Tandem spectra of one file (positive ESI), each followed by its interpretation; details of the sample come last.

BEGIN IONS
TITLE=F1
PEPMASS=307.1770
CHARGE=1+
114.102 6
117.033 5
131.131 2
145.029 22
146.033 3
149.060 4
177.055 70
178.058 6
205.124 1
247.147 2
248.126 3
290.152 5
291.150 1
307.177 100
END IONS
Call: Feruloyl agmatine, C15H22N4O3, [M+H]+, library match (level 2). SMILES C(CCCNC(=O)C=Cc1ccc(O)c(OC)c1)N=C(N)N. tR 1.8 min.
Annotated peaks: m/z 114.102 C5H12N3+ (piece *CCCCN=C(N)N); m/z 117.033 C8H5O+; m/z 145.029 C9H5O2+; m/z 149.060 C9H9O2+ (piece *C=Cc1ccc(O)c(OC)c1); m/z 177.055 C10H9O3+ feruloyl acylium; m/z 307.177 precursor

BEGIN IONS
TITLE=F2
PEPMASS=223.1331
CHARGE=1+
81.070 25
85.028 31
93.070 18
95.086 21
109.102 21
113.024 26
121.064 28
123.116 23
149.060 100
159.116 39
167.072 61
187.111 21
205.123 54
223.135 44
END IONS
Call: Ion formula C13H19O3+; adduct and structure open. Confidence 1.00. tR 1.8 min.
Annotated peaks: m/z 81.070 C6H9+; m/z 85.028 C4H5O2+; m/z 93.070 C7H9+; m/z 95.086 C7H11+; m/z 109.102 C8H13+; m/z 113.024 C5H5O3+; m/z 123.116 C9H15+; m/z 149.060 C9H9O2+ (loss of C4H10O); m/z 205.123 C13H17O2+ (loss of H2O); m/z 223.135 precursor

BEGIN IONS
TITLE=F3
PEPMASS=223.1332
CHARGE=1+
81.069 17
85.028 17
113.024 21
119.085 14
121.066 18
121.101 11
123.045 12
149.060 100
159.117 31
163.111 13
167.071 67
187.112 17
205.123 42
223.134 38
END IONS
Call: Ion formula C13H19O3+; adduct and structure open. Confidence 1.00. tR 1.8 min.
Annotated peaks: m/z 81.069 C6H9+; m/z 85.028 C4H5O2+; m/z 113.024 C5H5O3+; m/z 119.085 C9H11+; m/z 121.066 C8H9O+; m/z 121.101 C9H13+; m/z 123.045 C7H7O2+; m/z 149.060 C9H9O2+ (loss of C4H10O); m/z 159.117 C12H15+ (loss of CH2O2 + H2O); m/z 163.111 C11H15O+ (loss of C2H4O2); m/z 167.071 C9H11O3+ (loss of C4H8); m/z 187.112 C13H15O+ (loss of 2 H2O); m/z 205.123 C13H17O2+ (loss of H2O); m/z 223.134 precursor

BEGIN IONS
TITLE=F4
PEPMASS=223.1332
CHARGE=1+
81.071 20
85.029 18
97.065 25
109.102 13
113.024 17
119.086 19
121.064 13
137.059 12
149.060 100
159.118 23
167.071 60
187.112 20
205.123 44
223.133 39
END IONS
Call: Ion formula C13H19O3+; adduct and structure open. Confidence 1.00. tR 1.8 min.
Annotated peaks: m/z 81.071 C6H9+; m/z 85.029 C4H5O2+; m/z 97.065 C6H9O+; m/z 109.102 C8H13+; m/z 113.024 C5H5O3+; m/z 119.086 C9H11+; m/z 121.064 C8H9O+; m/z 137.059 C8H9O2+ (loss of C5H10O); m/z 149.060 C9H9O2+ (loss of C4H10O); m/z 159.118 C12H15+ (loss of CH2O2 + H2O); m/z 167.071 C9H11O3+ (loss of C4H8); m/z 187.112 C13H15O+ (loss of 2 H2O); m/z 205.123 C13H17O2+ (loss of H2O); m/z 223.133 precursor

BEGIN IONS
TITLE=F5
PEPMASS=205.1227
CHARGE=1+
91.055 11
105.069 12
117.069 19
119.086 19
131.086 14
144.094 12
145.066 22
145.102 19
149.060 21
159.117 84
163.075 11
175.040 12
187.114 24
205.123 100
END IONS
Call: Ion formula C13H17O2+; adduct and structure open. Confidence 1.00. tR 1.8 min.
Annotated peaks: m/z 91.055 C7H7+; m/z 105.069 C8H9+; m/z 119.086 C9H11+ (loss of C4H6O2); m/z 131.086 C10H11+ (loss of C3H6O2); m/z 144.094 C11H12+•; m/z 145.066 C10H9O+ (loss of C3H8O); m/z 145.102 C11H13+ (loss of C2H4O2); m/z 149.060 C9H9O2+ (loss of C4H8); m/z 159.117 C12H15+ (loss of CH2O2); m/z 163.075 C10H11O2+ (loss of C3H6); m/z 205.123 precursor

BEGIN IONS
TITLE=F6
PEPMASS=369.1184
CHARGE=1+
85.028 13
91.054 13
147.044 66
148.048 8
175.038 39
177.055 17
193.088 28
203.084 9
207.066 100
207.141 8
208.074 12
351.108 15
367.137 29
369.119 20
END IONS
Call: Ion formula C17H21O9+; adduct and structure open. Confidence 0.99. tR 1.9 min.
Annotated peaks: m/z 85.028 C4H5O2+; m/z 91.054 C7H7+; m/z 147.044 C9H7O2+; m/z 177.055 C10H9O3+; m/z 207.066 C11H11O4+; m/z 208.074 C11H12O4+•; m/z 351.108 C17H19O8+ (loss of H2O); m/z 369.119 precursor

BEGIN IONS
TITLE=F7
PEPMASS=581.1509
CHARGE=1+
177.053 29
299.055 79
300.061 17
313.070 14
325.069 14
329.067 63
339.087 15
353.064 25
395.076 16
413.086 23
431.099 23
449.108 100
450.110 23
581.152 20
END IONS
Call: Ion formula C26H29O15+; adduct and structure open. Confidence 1.00. tR 1.9 min.
Annotated peaks: m/z 299.055 C16H11O6+; m/z 313.070 C17H13O6+; m/z 329.067 C17H13O7+; m/z 339.087 C19H15O6+; m/z 413.086 C21H17O9+; m/z 431.099 C21H19O10+; m/z 449.108 C21H21O11+; m/z 581.152 precursor

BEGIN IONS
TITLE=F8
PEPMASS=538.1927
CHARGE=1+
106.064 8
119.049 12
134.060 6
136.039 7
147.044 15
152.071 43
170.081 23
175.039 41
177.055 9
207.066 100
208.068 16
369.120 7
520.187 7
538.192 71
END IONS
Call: Ion C25H32NO12+, likely [M+H]+ of C25H31NO12; structure open. Confidence 0.95. tR 1.9 min.
Annotated peaks: m/z 119.049 C8H7O+; m/z 134.060 C8H8NO+; m/z 136.039 C7H6NO2+; m/z 147.044 C9H7O2+; m/z 152.071 C8H10NO2+; m/z 170.081 C8H12NO3+; m/z 175.039 C10H7O3+; m/z 177.055 C10H9O3+; m/z 207.066 C11H11O4+; m/z 538.192 precursor
Ranked candidates for C25H31NO12 [M+H]+: COc1cc(C=CC(=O)OCC2OC(OCc3cnc(C)c(O)c3CO)C(O)C(O)C2O)cc(OC)c1O (in silico): 0.15; other: 0.85

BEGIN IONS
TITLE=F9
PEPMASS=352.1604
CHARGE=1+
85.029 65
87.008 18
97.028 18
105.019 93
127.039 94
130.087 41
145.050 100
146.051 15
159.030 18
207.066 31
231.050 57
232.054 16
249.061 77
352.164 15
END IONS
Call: Ion C14H26NO9+, likely [M+NH4]+ of C14H22O9; structure open. Confidence 0.95. tR 2.0 min.
Annotated peaks: m/z 85.029 C4H5O2+; m/z 87.008 C3H3O3+; m/z 97.028 C5H5O2+; m/z 105.019 C3H5O4+; m/z 127.039 C6H7O3+; m/z 145.050 C6H9O4+; m/z 159.030 C6H7O5+; m/z 207.066 C11H11O4+; m/z 249.061 C9H13O8+; m/z 352.164 precursor
Ranked candidates for C14H22O9 [M+NH4]+: CC(C)=CCOC1OC(COC(=O)CC(=O)O)C(O)C(O)C1O (in silico): 0.08; C=CC(C)(C)OC1OC(COC(=O)CC(=O)O)C(O)C(O)C1O (in silico): 0.03; other: 0.89

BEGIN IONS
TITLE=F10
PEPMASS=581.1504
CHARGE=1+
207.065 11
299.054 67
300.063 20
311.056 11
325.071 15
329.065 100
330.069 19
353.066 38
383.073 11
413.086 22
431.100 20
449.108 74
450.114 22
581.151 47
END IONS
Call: [M+H]+ of C26H28O15. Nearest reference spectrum 2''-O-beta-D-Xylopyranosylorientin, c1c(-c2ccc(O)c(O)c2)oc2c(C3OC(CO)C(O)C(O)C3OC3OCC(O)C(O)C3O)c(O)cc(O)c2c1=O; the fit is partial, so an isomer is as likely. tR 2.0 min.
Annotated peaks: m/z 299.054 C16H11O6+; m/z 300.063 C16H12O6+•; m/z 311.056 C17H11O6+; m/z 325.071 C18H13O6+; m/z 329.065 C17H13O7+; m/z 353.066 C19H13O7+; m/z 413.086 C21H17O9+; m/z 449.108 C21H21O11+; m/z 581.151 precursor

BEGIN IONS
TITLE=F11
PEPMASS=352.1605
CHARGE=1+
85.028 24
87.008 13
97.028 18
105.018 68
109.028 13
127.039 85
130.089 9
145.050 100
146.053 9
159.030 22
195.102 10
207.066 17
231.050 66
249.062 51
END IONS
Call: Ion C14H26NO9+, likely [M+NH4]+ of C14H22O9; structure open. Confidence 0.97. tR 2.0 min.
Annotated peaks: m/z 85.028 C4H5O2+; m/z 87.008 C3H3O3+; m/z 97.028 C5H5O2+; m/z 105.018 C3H5O4+; m/z 109.028 C6H5O2+; m/z 127.039 C6H7O3+; m/z 145.050 C6H9O4+; m/z 195.102 C11H15O3+; m/z 207.066 C11H11O4+
Ranked candidates for C14H22O9 [M+NH4]+: CC(C)=CCOC1OC(COC(=O)CC(=O)O)C(O)C(O)C1O (in silico): 0.08; C=CC(C)(C)OC1OC(COC(=O)CC(=O)O)C(O)C(O)C1O (in silico): 0.03; other: 0.89

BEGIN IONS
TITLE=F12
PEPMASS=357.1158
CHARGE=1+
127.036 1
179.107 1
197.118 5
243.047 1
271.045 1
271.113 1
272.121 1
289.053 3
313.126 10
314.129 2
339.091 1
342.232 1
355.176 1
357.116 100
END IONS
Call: Ion C14H22NaO9+, likely [M+Na]+ of C14H22O9; structure open. Confidence 0.96. tR 2.0 min.
Annotated peaks: m/z 127.036 C4H8NaO3+; m/z 179.107 C11H15O2+; m/z 197.118 C11H17O3+; m/z 243.047 C8H12NaO7+; m/z 289.053 C9H14NaO9+ (loss of C5H8); m/z 313.126 C13H22NaO7+ (loss of CO2); m/z 357.116 precursor

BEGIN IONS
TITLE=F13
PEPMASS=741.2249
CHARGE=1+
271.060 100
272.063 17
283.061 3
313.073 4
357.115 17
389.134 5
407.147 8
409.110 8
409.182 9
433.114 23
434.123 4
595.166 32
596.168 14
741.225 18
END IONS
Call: Ion formula C33H41O19+; adduct and structure open. Confidence 0.99. tR 2.0 min.
Annotated peaks: m/z 271.060 C15H11O5+; m/z 389.134 C31H17+; m/z 433.114 C21H21O10+; m/z 595.166 C27H31O15+; m/z 741.225 precursor

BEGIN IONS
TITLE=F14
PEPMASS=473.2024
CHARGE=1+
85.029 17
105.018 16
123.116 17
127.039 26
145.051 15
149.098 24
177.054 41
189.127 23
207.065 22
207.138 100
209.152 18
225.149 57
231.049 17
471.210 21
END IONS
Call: Ion C22H33O11+, likely [M+H]+ of C22H32O11; structure open. Confidence 0.91. tR 2.0 min.
Annotated peaks: m/z 85.029 C4H5O2+; m/z 105.018 C3H5O4+; m/z 127.039 C6H7O3+; m/z 207.065 C11H11O4+; m/z 207.138 C13H19O2+; m/z 225.149 C13H21O3+; m/z 231.049 C9H11O7+

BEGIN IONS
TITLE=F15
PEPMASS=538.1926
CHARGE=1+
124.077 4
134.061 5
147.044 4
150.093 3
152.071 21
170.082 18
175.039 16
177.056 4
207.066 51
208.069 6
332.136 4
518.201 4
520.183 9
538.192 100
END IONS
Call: Ion C25H32NO12+, likely [M+H]+ of C25H31NO12; structure open. Confidence 0.97. tR 2.0 min.
Annotated peaks: m/z 124.077 C7H10NO+; m/z 134.061 C8H8NO+; m/z 147.044 C9H7O2+; m/z 152.071 C8H10NO2+; m/z 170.082 C8H12NO3+; m/z 175.039 C10H7O3+; m/z 177.056 C10H9O3+; m/z 207.066 C11H11O4+; m/z 520.183 C25H30NO11+ (loss of H2O); m/z 538.192 precursor
Ranked candidates for C25H31NO12 [M+H]+: COc1cc(C=CC(=O)OCC2OC(OCc3cnc(C)c(O)c3CO)C(O)C(O)C2O)cc(OC)c1O (in silico): 0.18; other: 0.82

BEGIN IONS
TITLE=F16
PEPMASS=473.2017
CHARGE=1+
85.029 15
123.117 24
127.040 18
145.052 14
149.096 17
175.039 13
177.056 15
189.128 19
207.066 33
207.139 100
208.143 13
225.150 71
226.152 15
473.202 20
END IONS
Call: Ion C22H33O11+, likely [M+H]+ of C22H32O11; structure open. Confidence 0.92. tR 2.1 min.
Annotated peaks: m/z 85.029 C4H5O2+; m/z 123.117 C9H15+; m/z 127.040 C6H7O3+; m/z 149.096 C10H13O+; m/z 175.039 C10H7O3+; m/z 189.128 C13H17O+; m/z 207.066 C11H11O4+; m/z 207.139 C13H19O2+; m/z 473.202 precursor

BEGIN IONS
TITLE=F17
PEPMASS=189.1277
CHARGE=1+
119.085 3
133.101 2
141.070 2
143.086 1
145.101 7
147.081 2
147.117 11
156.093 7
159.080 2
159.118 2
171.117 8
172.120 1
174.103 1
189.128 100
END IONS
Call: Ion formula C13H17O+; adduct and structure open. Confidence 1.00. tR 2.2 min.
Annotated peaks: m/z 119.085 C9H11+ (loss of C4H6O); m/z 133.101 C10H13+ (loss of C3H4O); m/z 141.070 C11H9+ (loss of C2H8O); m/z 143.086 C11H11+ (loss of C2H6O); m/z 145.101 C11H13+ (loss of C2H4O); m/z 147.081 C10H11O+ (loss of C3H6); m/z 147.117 C11H15+ (loss of C2H2O); m/z 156.093 C12H12+•; m/z 159.080 C11H11O+ (loss of C2H6); m/z 159.118 C12H15+ (loss of CH2O); m/z 171.117 C13H15+ (loss of H2O); m/z 174.103 C12H14O+•; m/z 189.128 precursor

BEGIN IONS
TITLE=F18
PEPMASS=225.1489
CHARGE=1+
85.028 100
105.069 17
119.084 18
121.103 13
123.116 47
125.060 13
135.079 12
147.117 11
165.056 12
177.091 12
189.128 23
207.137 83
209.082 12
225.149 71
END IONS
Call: Ion formula C13H21O3+; adduct and structure open. Confidence 0.99. tR 2.2 min.
Annotated peaks: m/z 85.028 C4H5O2+; m/z 123.116 C9H15+; m/z 125.060 C7H9O2+; m/z 147.117 C11H15+ (loss of C2H6O3); m/z 177.091 C11H13O2+ (loss of C2H8O); m/z 189.128 C13H17O+ (loss of 2 H2O); m/z 207.137 C13H19O2+ (loss of H2O); m/z 225.149 precursor

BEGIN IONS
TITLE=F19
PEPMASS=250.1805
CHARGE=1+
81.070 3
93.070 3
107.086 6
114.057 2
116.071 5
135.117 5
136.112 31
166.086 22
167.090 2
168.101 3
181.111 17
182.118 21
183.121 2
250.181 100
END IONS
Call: Ion C15H24NO2+, likely [M+H]+ of C15H23NO2; structure open. Confidence 0.97. tR 2.4 min.
Annotated peaks: m/z 81.070 C6H9+; m/z 93.070 C7H9+; m/z 107.086 C8H11+; m/z 116.071 C5H10NO2+; m/z 135.117 C10H15+; m/z 136.112 C9H14N+; m/z 166.086 C9H12NO2+ (loss of C6H12); m/z 168.101 C9H14NO2+ (loss of C6H10); m/z 181.111 C10H15NO2+•; m/z 182.118 C10H16NO2+ (loss of C5H8); m/z 250.181 precursor

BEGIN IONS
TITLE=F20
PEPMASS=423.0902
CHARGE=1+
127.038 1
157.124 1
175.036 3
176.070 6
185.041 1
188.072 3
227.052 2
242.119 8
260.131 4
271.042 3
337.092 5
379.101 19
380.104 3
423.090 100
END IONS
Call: Ion C17H20NaO11+, likely [M+Na]+ of C17H20O11; structure open. Confidence 0.97. tR 2.4 min.
Annotated peaks: m/z 127.038 C6H7O3+; m/z 175.036 C8H8NaO3+; m/z 185.041 C6H10NaO5+; m/z 227.052 C8H12NaO6+; m/z 271.042 C9H12NaO8+; m/z 337.092 C16H17O8+ (loss of CH3NaO3); m/z 379.101 C16H20NaO9+ (loss of CO2); m/z 423.090 precursor

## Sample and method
Source: Citrus sinensis
MS platform: maXis 4G
Study design: Leaf tissue of sweet orange trees from orchards was profiled by untargeted metabolomics. Trees include huanglongbing (greening) affected trees and survivor trees with modest decline.
Preparation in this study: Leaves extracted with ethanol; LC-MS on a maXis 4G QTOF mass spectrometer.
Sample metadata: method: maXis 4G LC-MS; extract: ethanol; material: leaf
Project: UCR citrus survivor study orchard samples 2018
